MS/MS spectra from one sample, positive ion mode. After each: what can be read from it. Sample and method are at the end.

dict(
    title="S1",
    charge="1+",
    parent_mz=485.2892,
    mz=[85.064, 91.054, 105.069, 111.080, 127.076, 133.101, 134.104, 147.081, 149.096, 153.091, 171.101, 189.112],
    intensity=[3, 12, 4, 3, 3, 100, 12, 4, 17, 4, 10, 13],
    annotation=["", "C7H7+", "C8H9+", "C7H11O+", "", "C10H13+", "", "", "C10H13O+", "C9H13O2+", "", ""]
)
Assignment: [M+H]+ of C29H40O6; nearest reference CCCc1ccc(C2OC(C(O)CO)C3OC(c4ccc(CCC)cc4)OC(CCC)C3O2)cc1, or a close isomer. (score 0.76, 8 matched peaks). Retention time: 14.0 min.

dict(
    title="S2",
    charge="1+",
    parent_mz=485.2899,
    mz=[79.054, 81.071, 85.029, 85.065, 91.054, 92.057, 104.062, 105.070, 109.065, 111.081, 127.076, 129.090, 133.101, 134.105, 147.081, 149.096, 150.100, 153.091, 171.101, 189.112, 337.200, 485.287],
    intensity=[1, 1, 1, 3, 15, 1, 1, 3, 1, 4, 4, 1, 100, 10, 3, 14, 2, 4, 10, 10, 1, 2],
    annotation=["", "", "", "", "C7H7+", "", "", "C8H9+", "", "C7H11O+", "", "", "C10H13+", "", "C10H11O+", "C10H13O+", "", "C9H13O2+", "", "", "", "C29H41O6+ precursor"]
)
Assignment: Level 3: C29H40O6 | [M+H]+ | CCCc1ccc(C2OC(C(O)CO)C3OC(c4ccc(CCC)cc4)OC(CCC)C3O2)cc1 or isomer. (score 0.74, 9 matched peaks). Retention time: 14.0 min.

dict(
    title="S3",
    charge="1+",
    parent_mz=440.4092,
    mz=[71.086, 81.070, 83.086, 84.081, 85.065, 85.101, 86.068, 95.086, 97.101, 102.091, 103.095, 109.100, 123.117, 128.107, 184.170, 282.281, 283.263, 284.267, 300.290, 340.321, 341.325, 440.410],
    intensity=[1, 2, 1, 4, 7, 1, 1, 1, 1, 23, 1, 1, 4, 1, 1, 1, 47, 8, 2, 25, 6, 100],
    annotation=["", "C6H9+", "", "C5H10N+", "C5H9O+", "", "", "", "", "C5H12NO+", "", "", "C9H15+", "", "", "", "C18H35O2+", "", "C18H38NO2+", "C21H42NO2+", "", "C27H54NO3+ precursor"]
)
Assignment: Likely formula C27H53NO3 ([M+H]+, ion C27H54NO3+). Retention time: 14.0 min.
Candidates for C27H53NO3 [M+H]+, with the chance of each: 0.20 CCCCCCCCCCCCCCCC(=O)OCCN1C(C)(C)CC(O)CC1(C)C (in silico); 0.80 other

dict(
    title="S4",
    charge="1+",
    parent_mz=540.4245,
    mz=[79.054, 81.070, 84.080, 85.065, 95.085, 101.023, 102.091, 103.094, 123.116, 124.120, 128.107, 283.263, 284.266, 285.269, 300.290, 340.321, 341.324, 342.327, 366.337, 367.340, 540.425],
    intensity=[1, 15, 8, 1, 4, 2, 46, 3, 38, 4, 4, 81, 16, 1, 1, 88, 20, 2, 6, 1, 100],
    annotation=["", "C6H9+", "C5H10N+", "", "C7H11+", "", "C5H12NO+", "", "C9H15+", "", "", "C18H35O2+", "", "", "", "C21H42NO2+", "", "", "C23H44NO2+", "", "C31H58NO6+ precursor"]
)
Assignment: Likely formula C31H57NO6 ([M+H]+, ion C31H58NO6+). Retention time: 14.3 min.
Candidates for C31H57NO6 [M+H]+, with the chance of each: 0.23 CCCCCCCCCCCCCCCC(=O)OCCN1C(C)(C)CC(OC(=O)CCC(=O)O)CC1(C)C (in silico); 0.77 other

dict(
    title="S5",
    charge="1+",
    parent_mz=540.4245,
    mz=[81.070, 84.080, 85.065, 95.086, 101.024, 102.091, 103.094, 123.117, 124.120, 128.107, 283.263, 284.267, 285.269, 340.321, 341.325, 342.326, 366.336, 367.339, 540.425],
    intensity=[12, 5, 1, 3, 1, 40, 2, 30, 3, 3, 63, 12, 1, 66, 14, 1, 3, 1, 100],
    annotation=["C6H9+", "C5H10N+", "", "C7H11+", "", "C5H12NO+", "", "C9H15+", "", "C7H14NO+", "C18H35O2+", "", "", "C21H42NO2+", "", "", "C23H44NO2+", "", "C31H58NO6+ precursor"]
)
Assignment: Likely formula C31H57NO6 ([M+H]+, ion C31H58NO6+). Likely class: Fatty Acyls. Retention time: 14.5 min.
Candidates for C31H57NO6 [M+H]+, with the chance of each: 0.23 CCCCCCCCCCCCCCCC(=O)OCCN1C(C)(C)CC(OC(=O)CCC(=O)O)CC1(C)C (in silico); 0.77 other

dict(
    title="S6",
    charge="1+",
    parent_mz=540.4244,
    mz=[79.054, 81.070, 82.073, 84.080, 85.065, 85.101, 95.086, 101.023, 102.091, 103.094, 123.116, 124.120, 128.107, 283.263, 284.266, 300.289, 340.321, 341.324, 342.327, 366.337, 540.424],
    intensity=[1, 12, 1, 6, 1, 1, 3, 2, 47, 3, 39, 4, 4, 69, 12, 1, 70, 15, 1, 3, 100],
    annotation=["", "C6H9+", "", "C5H10N+", "", "", "C7H11+", "", "C5H12NO+", "", "C9H15+", "", "C7H14NO+", "C18H35O2+", "", "", "C21H42NO2+", "", "", "C23H44NO2+", "C31H58NO6+ precursor"]
)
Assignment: Likely formula C31H57NO6 ([M+H]+, ion C31H58NO6+). Retention time: 14.5 min.
Candidates for C31H57NO6 [M+H]+, with the chance of each: 0.23 CCCCCCCCCCCCCCCC(=O)OCCN1C(C)(C)CC(OC(=O)CCC(=O)O)CC1(C)C (in silico); 0.77 other

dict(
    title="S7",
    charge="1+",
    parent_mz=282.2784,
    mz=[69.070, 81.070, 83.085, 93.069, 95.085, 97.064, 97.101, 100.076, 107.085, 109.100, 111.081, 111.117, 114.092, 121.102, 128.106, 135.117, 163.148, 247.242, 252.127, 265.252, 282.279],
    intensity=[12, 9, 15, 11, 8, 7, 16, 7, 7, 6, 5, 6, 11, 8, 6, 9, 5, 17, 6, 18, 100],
    annotation=["C5H9+", "C6H9+", "C6H11+", "C7H9+", "C7H11+", "C6H9O+", "C7H13+", "C5H10NO+", "C8H11+", "C8H13+", "C7H11O+", "C8H15+", "C6H12NO+", "C9H13+", "C7H14NO+", "C10H15+", "", "C18H31+", "", "C18H33O+", "C18H36NO+ precursor"]
)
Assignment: Level 3: C18H35NO | [M+H]+ | FA 18:1 amide or isomer. The chain is known only by its carbons and double bonds. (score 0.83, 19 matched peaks). Retention time: 14.7 min.

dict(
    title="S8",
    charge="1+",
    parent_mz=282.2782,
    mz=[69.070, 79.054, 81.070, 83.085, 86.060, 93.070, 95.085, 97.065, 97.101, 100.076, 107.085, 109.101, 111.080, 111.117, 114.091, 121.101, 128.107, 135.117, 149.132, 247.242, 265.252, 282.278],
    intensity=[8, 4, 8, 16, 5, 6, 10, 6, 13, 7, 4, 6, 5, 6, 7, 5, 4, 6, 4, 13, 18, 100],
    annotation=["C5H9+", "C6H7+", "C6H9+", "C6H11+", "C4H8NO+", "C7H9+", "C7H11+", "", "C7H13+", "C5H10NO+", "C8H11+", "C8H13+", "", "C8H15+", "C6H12NO+", "C9H13+", "C7H14NO+", "C10H15+", "C11H17+", "C18H31+", "C18H33O+", "C18H36NO+ precursor"]
)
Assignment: [M+H]+ of FA 18:1 amide, C18H35NO; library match, given at the level the spectrum supports. Retention time: 14.7 min.

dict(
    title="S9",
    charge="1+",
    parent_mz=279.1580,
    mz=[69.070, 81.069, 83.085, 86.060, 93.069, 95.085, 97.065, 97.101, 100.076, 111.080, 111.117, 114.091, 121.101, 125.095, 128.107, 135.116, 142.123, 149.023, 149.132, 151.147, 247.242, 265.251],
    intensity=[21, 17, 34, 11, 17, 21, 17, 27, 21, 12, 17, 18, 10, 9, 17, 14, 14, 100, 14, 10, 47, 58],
    annotation=["C5H9+", "C6H9+", "C6H11+", "", "C7H9+", "C7H11+", "C6H9O+", "C7H13+", "", "C7H11O+", "C8H15+", "", "C9H13+", "C8H13O+", "", "C10H15+", "", "C8H5O3+", "C11H17+", "C11H19+", "", ""]
)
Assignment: Likely formula C16H22O4 ([M+H]+, ion C16H23O4+). Retention time: 14.8 min.
Candidates for C16H22O4 [M+H]+, with the chance of each: 0.11 Dibutyl phthalate, CCCCOC(=O)c1ccccc1C(=O)OCCCC; 0.89 other

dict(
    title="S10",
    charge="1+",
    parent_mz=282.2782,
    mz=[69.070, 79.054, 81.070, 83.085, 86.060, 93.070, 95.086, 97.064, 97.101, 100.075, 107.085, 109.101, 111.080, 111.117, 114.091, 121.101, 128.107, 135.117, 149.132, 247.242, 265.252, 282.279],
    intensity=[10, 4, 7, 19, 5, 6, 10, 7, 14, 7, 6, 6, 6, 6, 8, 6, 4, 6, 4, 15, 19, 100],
    annotation=["", "", "C6H9+", "C6H11+", "C4H8NO+", "C7H9+", "C7H11+", "C6H9O+", "C7H13+", "C5H10NO+", "C8H11+", "C8H13+", "C7H11O+", "C8H15+", "C6H12NO+", "C9H13+", "C7H14NO+", "C10H15+", "C11H17+", "C18H31+", "C18H33O+", "C18H36NO+ precursor"]
)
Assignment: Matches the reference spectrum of FA 18:1 amide: C18H35NO, ion [M+H]+. Retention time: 14.9 min.

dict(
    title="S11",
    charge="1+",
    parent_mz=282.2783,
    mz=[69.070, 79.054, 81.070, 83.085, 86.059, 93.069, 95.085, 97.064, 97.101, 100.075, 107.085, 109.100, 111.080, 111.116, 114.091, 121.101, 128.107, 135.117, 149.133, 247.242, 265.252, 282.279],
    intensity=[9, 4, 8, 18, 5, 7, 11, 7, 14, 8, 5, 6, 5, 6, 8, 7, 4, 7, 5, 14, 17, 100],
    annotation=["C5H9+", "C6H7+", "C6H9+", "C6H11+", "C4H8NO+", "C7H9+", "C7H11+", "", "C7H13+", "C5H10NO+", "C8H11+", "C8H13+", "", "C8H15+", "C6H12NO+", "C9H13+", "C7H14NO+", "C10H15+", "C11H17+", "C18H31+", "C18H33O+", "C18H36NO+ precursor"]
)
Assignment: FA 18:1 amide, C18H35NO, [M+H]+ (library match). Retention time: 14.9 min.

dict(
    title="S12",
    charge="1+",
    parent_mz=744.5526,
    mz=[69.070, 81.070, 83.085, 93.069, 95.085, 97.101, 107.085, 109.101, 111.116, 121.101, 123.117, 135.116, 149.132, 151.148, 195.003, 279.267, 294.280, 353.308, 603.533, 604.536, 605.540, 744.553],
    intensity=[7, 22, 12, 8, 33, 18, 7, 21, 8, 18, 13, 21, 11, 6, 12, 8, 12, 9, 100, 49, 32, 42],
    annotation=["C5H9+", "C6H9+", "C6H11+", "C7H9+", "C7H11+", "C7H13+", "C8H11+", "C8H13+", "C8H15+", "C9H13+", "C9H15+", "C10H15+", "C11H17+", "C11H19+", "", "C19H35O+", "C19H36NO+", "", "C39H71O4+", "", "", "C41H79NO8P+ precursor"]
)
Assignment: phosphatidylethanolamine; PE 36:2; C41H78NO8P; [M+H]+. Only the total of carbons and double bonds is known. Retention time: 15.2 min.

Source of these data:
Organism or sample type: Burkholderia cenocepacia
Acquired on: impact II
Method: positive mode, impact II
Medium: M9 minimal medium
Extract: ethyl acetate
Genotype: hmgA mutant (pyomelanin-producing)
Strain: K56-2
Title: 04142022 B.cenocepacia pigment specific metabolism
